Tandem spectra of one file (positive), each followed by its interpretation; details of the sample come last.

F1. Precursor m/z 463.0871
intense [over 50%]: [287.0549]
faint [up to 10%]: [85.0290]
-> C21H18O12, seen as [M+H]+. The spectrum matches Kaempferol 3-glucuronide, O=C(O)C1OC(Oc2c(-c3ccc(O)cc3)oc3cc(O)cc(O)c3c2=O)C(O)C(O)C1O (MSI level 2). No standard was run, so an isomer is possible.
Peaks: 85.0290 C4H5O2+ | 287.0549 C15H11O6+

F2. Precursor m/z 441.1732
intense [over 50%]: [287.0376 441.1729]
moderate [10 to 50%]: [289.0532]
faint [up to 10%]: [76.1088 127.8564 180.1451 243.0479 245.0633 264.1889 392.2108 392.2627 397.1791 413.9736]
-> Likely formula C19H30O10 ([M+Na]+, ion C19H30NaO10+). Estimated probability 0.96.
Peaks: 243.0479 C8H12NaO7+ | 245.0633 C8H14NaO7+ | 287.0376 C9H12NaO9+ | 289.0532 C9H14NaO9+ | 441.1729 precursor

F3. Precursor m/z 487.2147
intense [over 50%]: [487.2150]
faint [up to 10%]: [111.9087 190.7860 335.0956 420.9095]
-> Likely formula C21H36O11 ([M+Na]+, ion C21H36NaO11+). This ion alone may not settle the call. Estimated probability 0.92.
Peaks: 335.0956 C11H20NaO10+ | 487.2150 precursor

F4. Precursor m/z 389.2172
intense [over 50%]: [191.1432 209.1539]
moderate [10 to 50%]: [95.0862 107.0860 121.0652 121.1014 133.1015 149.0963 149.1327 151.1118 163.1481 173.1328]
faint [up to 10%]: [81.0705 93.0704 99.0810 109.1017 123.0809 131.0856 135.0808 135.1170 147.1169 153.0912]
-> Likely formula C19H32O8 ([M+H]+, ion C19H33O8+). Estimated probability 0.98.
Peaks: 81.0705 C6H9+ | 93.0704 C7H9+ | 95.0862 C7H11+ | 99.0810 C6H11O+ | 107.0860 C8H11+ | 109.1017 C8H13+ | 121.0652 C8H9O+ | 121.1014 C9H13+ | 123.0809 C8H11O+ | 131.0856 C10H11+ | 133.1015 C10H13+ | 135.0808 C9H11O+ | 135.1170 C10H15+ | 147.1169 C11H15+ | 149.0963 C10H13O+ | 149.1327 C11H17+ | 151.1118 C10H15O+ | 153.0912 C9H13O2+ | 163.1481 C12H19+ | 173.1328 C13H17+ | 191.1432 C13H19O+ | 209.1539 C13H21O2+

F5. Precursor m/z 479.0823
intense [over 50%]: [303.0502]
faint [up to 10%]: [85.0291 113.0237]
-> Quercetin-3-O-glucuronide, C21H18O13, [M+H]+, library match (level 2). SMILES O=C(O)C1OC(Oc2c(-c3ccc(O)c(O)c3)oc3cc(O)cc(O)c3c2=O)C(O)C(O)C1O Isomers are not excluded.
Peaks: 85.0291 C4H5O2+ | 113.0237 C5H5O3+ | 303.0502 C15H11O7+

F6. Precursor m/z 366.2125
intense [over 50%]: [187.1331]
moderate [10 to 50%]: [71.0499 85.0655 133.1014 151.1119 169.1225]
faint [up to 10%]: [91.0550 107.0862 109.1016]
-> Likely formula C16H28O8 ([M+NH4]+, ion C16H32NO8+). Estimated probability 0.98.
Peaks: 71.0499 C4H7O+ | 85.0655 C5H9O+ | 91.0550 C7H7+ | 107.0862 C8H11+ | 109.1016 C8H13+ | 133.1014 C10H13+ | 151.1119 C10H15O+ | 169.1225 C10H17O2+ | 187.1331 C10H19O3+

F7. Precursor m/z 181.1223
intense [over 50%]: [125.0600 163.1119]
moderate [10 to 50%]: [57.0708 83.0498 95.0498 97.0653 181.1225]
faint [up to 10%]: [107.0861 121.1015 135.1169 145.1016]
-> Likely formula C11H16O2 ([M+H]+, ion C11H17O2+). Estimated probability 0.95.
Candidates for C11H16O2 [M+H]+, with the chance of each: 3-methyl-1-(7-oxabicyclo[2.2.1]heptan-2-yl)but-2-en-1-one, CC(C)=CC(=O)C1CC2CCC1O2, p=0.10 | 2,2-dimethyl-5,6,7,8-tetrahydro-3H-chromen-4-one, CC1(C)CC(=O)C2=C(CCCC2)O1, p=0.06 | CC(C)=CC(=O)CC1CCCC1=O (in silico), p=0.03 | other, p=0.81
Peaks: 57.0708 C4H9+ | 83.0498 C5H7O+ | 95.0498 C6H7O+ | 97.0653 C6H9O+ | 107.0861 C8H11+ | 121.1015 C9H13+ | 125.0600 C7H9O2+ | 135.1169 C10H15+ | 145.1016 C11H13+ | 163.1119 C11H15O+ | 181.1225 precursor

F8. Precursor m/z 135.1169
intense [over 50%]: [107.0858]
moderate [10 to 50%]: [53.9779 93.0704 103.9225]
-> Ion formula C10H15+; adduct and structure open. Estimated probability 1.00.
Peaks: 93.0704 C7H9+ | 107.0858 C8H11+

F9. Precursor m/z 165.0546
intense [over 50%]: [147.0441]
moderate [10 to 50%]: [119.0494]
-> Ion formula C9H9O3+; adduct and structure open. Estimated probability 1.00.
Peaks: 119.0494 C8H7O+ | 147.0441 C9H7O2+

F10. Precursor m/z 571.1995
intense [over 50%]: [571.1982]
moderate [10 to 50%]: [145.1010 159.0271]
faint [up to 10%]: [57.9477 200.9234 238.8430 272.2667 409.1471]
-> Ion formula C24H36NaO14+; adduct and structure open. This ion alone may not settle the call. Estimated probability 0.94.
Peaks: 145.1010 C11H13+ | 159.0271 C4H8NaO5+ | 409.1471 C18H26NaO9+ | 571.1982 precursor

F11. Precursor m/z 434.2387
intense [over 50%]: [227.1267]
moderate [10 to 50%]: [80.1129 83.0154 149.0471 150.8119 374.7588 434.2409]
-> Unassigned.

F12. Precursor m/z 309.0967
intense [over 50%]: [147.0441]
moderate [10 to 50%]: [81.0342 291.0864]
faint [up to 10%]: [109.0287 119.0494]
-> Ion formula C15H17O7+; adduct and structure open. Estimated probability 1.00.
Peaks: 81.0342 C5H5O+ | 109.0287 C6H5O2+ | 119.0494 C8H7O+ | 147.0441 C9H7O2+ | 291.0864 C15H15O6+

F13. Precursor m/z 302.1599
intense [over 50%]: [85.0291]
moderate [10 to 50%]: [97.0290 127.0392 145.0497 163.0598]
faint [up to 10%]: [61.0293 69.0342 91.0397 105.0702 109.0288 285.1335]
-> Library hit: Phenylethyl 2-Glucoside; C14H20O6; [M+NH4]+; OCC1OC(OCCc2ccccc2)C(O)C(O)C1O. No standard was run, so an isomer is possible.
Peaks: 61.0293 C2H5O2+ | 69.0342 C4H5O+ | 85.0291 C4H5O2+ | 91.0397 C3H7O3+ | 97.0290 C5H5O2+ | 105.0702 C8H9+ | 109.0288 C6H5O2+ | 127.0392 C6H7O3+ | 145.0497 C6H9O4+ | 163.0598 C6H11O5+ | 285.1335 C14H21O6+

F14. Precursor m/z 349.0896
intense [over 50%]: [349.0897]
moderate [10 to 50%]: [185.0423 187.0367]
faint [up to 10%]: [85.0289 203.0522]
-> Likely formula C15H18O8 ([M+Na]+, ion C15H18NaO8+). Estimated probability 0.97.
Candidates for C15H18O8 [M+Na]+, with the chance of each: O=C(C=Cc1ccccc1O)OC1OC(CO)C(O)C(O)C1O, p=0.08 | O=C(O)C=Cc1ccccc1OC1OC(CO)C(O)C(O)C1O, p=0.05 | O=C(O)C=Cc1ccc(OC2OC(CO)C(O)C(O)C2O)cc1, p=0.05 | Coumaroyl Hexoside, O=C(C=Cc1ccc(O)cc1)OC1OC(CO)C(O)C(O)C1O, p=0.05 | other, p=0.77
Peaks: 85.0289 C4H5O2+ | 185.0423 C6H10NaO5+ | 187.0367 C9H8NaO3+ | 203.0522 C6H12NaO6+ | 349.0897 precursor

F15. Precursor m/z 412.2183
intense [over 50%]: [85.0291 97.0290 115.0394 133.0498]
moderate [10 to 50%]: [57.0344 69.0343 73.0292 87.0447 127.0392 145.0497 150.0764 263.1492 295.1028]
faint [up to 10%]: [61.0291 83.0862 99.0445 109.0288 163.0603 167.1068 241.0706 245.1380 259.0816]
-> 3-Hexenylvicianoside, CCC=CCCOC1OC(COC2OCC(O)C(O)C2O)C(O)C(O)C1O or a close isomer (C17H30O10, [M+NH4]+). Estimated probability 0.93.
Candidates for C17H30O10 [M+NH4]+, with the chance of each: 3-Hexenylvicianoside, CCC=CCCOC1OC(COC2OCC(O)C(O)C2O)C(O)C(O)C1O, p=0.20 | other, p=0.80
Peaks: 57.0344 C3H5O+ | 61.0291 C2H5O2+ | 69.0343 C4H5O+ | 73.0292 C3H5O2+ | 83.0862 C6H11+ | 85.0291 C4H5O2+ | 87.0447 C4H7O2+ | 97.0290 C5H5O2+ | 99.0445 C5H7O2+ | 109.0288 C6H5O2+ | 115.0394 C5H7O3+ | 127.0392 C6H7O3+ | 133.0498 C5H9O4+ | 145.0497 C6H9O4+ | 150.0764 C5H12NO4+ | 163.0603 C6H11O5+ | 167.1068 C10H15O2+ | 245.1380 C12H21O5+ | 263.1492 C12H23O6+ | 295.1028 C11H19O9+

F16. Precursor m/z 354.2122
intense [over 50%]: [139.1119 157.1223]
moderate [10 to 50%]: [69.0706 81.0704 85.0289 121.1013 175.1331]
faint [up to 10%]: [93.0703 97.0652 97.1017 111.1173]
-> Likely formula C15H28O8 ([M+NH4]+, ion C15H32NO8+). Estimated probability 0.98.
Peaks: 69.0706 C5H9+ | 81.0704 C6H9+ | 85.0289 C4H5O2+ | 93.0703 C7H9+ | 97.0652 C6H9O+ | 97.1017 C7H13+ | 111.1173 C8H15+ | 121.1013 C9H13+ | 139.1119 C9H15O+ | 157.1223 C9H17O2+ | 175.1331 C9H19O3+

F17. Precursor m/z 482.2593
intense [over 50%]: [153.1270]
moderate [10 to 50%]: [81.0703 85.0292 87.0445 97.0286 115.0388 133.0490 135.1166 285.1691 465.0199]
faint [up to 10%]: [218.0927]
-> Likely formula C21H36O11 ([M+NH4]+, ion C21H40NO11+). Estimated probability 0.94.
Candidates for C21H36O11 [M+NH4]+, with the chance of each: C=CC1(C)CCC(C(C)(C)OC2OC(COC3OCC(O)(CO)C3O)C(O)C(O)C2O)O1, p=0.13 | CC1(C)C2CCC(O)(COC3OC(COC4OCC(O)(CO)C4O)C(O)C(O)C3O)C1C2, p=0.04 | CC1(C)OC2(C)CCC1CC2OC1OC(COC2OCC(O)(CO)C2O)C(O)C(O)C1O, p=0.04 | Linalool oxide D 3-[apiosyl-(1->6)-glucoside], C=CC1(C)CCC(OC2OC(COC3OCC(O)(CO)C3O)C(O)C(O)C2O)C(C)(C)O1, p=0.04 | other, p=0.75
Peaks: 81.0703 C6H9+ | 85.0292 C4H5O2+ | 87.0445 C4H7O2+ | 97.0286 C5H5O2+ | 115.0388 C5H7O3+ | 133.0490 C5H9O4+ | 135.1166 C10H15+ | 153.1270 C10H17O+

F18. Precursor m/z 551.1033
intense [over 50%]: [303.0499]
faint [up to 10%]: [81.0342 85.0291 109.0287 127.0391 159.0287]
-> [M+H]+ of Quercetin 3-O-malonylglucoside (C24H22O15); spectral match. O=C(O)CC(=O)OCC1OC(Oc2c(-c3ccc(O)c(O)c3)oc3cc(O)cc(O)c3c2=O)C(O)C(O)C1O Stereochemistry is not determined.
Peaks: 81.0342 C5H5O+ | 85.0291 C4H5O2+ | 109.0287 C6H5O2+ | 127.0391 C6H7O3+ | 159.0287 C6H7O5+ | 303.0499 C15H11O7+

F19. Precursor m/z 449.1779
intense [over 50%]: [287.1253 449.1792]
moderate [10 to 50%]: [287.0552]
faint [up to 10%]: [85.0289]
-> Likely formula C21H30O9 ([M+Na]+, ion C21H30NaO9+). Estimated probability 0.98.
Peaks: 85.0289 C4H5O2+ | 287.1253 C15H20NaO4+ | 449.1792 precursor

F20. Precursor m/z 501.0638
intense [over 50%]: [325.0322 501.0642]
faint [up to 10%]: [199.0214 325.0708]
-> Ion formula C21H18NaO13+; adduct and structure open. Estimated probability 0.98.
Peaks: 199.0214 C6H8NaO6+ | 325.0322 C15H10NaO7+ | 325.0708 C18H13O6+ | 501.0642 precursor

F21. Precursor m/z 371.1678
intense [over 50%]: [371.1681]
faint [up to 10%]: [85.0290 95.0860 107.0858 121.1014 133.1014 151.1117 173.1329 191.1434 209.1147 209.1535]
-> Likely formula C16H28O8 ([M+Na]+, ion C16H28NaO8+). This ion alone may not settle the call. Estimated probability 0.92.
Peaks: 85.0290 C4H5O2+ | 95.0860 C7H11+ | 107.0858 C8H11+ | 121.1014 C9H13+ | 133.1014 C10H13+ | 151.1117 C10H15O+ | 173.1329 C13H17+ | 191.1434 C13H19O+ | 209.1147 C10H18NaO3+ | 209.1535 C13H21O2+ | 371.1681 precursor

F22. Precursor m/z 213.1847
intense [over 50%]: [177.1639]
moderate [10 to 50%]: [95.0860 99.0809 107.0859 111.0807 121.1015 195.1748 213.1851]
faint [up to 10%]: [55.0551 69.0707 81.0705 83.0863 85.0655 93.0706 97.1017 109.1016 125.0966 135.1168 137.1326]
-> Ion formula C13H25O2+; adduct and structure open. Estimated probability 1.00.
Peaks: 55.0551 C4H7+ | 69.0707 C5H9+ | 81.0705 C6H9+ | 83.0863 C6H11+ | 85.0655 C5H9O+ | 93.0706 C7H9+ | 95.0860 C7H11+ | 97.1017 C7H13+ | 99.0809 C6H11O+ | 107.0859 C8H11+ | 109.1016 C8H13+ | 111.0807 C7H11O+ | 125.0966 C8H13O+ | 135.1168 C10H15+ | 137.1326 C10H17+ | 177.1639 C13H21+ | 195.1748 C13H23O+ | 213.1851 precursor

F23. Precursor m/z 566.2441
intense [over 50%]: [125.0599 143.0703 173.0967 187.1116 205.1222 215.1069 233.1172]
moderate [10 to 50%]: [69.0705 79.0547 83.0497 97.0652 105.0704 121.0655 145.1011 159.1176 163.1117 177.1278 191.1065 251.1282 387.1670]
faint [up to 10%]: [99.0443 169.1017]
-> Likely formula C24H36O14 ([M+NH4]+, ion C24H40NO14+). Estimated probability 0.70.
Peaks: 69.0705 C5H9+ | 79.0547 C6H7+ | 83.0497 C5H7O+ | 97.0652 C6H9O+ | 99.0443 C5H7O2+ | 105.0704 C8H9+ | 121.0655 C8H9O+ | 125.0599 C7H9O2+ | 143.0703 C7H11O3+ | 145.1011 C11H13+ | 159.1176 C12H15+ | 163.1117 C11H15O+ | 169.1017 C13H13+ | 173.0967 C12H13O+ | 177.1278 C12H17O+ | 187.1116 C13H15O+ | 191.1065 C12H15O2+ | 205.1222 C13H17O2+ | 215.1069 C14H15O2+ | 233.1172 C14H17O3+ | 251.1282 C14H19O4+ | 387.1670 C18H27O9+

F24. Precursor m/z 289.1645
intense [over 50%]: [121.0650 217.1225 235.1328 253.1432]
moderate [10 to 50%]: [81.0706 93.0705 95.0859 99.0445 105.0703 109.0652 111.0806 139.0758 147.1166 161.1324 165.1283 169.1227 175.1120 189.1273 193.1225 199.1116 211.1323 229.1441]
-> Likely formula C14H24O6 ([M+H]+, ion C14H25O6+). Estimated probability 0.97.
Candidates for C14H24O6 [M+H]+, with the chance of each: 3,10-dihydroxy-4,9-dimethyldodec-6-enedioic acid, CC(CC=CCC(C)C(O)CC(=O)O)C(O)CC(=O)O, p=0.30 | other, p=0.70
Peaks: 81.0706 C6H9+ | 93.0705 C7H9+ | 95.0859 C7H11+ | 99.0445 C5H7O2+ | 105.0703 C8H9+ | 109.0652 C7H9O+ | 111.0806 C7H11O+ | 121.0650 C8H9O+ | 139.0758 C8H11O2+ | 147.1166 C11H15+ | 161.1324 C12H17+ | 165.1283 C11H17O+ | 169.1227 C10H17O2+ | 175.1120 C12H15O+ | 189.1273 C13H17O+ | 193.1225 C12H17O2+ | 199.1116 C14H15O+ | 217.1225 C14H17O2+ | 229.1441 C12H21O4+ | 235.1328 C14H19O3+ | 253.1432 C14H21O4+

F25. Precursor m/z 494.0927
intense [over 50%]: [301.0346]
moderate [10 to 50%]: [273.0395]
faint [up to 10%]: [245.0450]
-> Likely formula C21H16O13 ([M+NH4]+, ion C21H20NO13+). Estimated probability 0.96.
Peaks: 245.0450 C13H9O5+ | 273.0395 C14H9O6+ | 301.0346 C15H9O7+
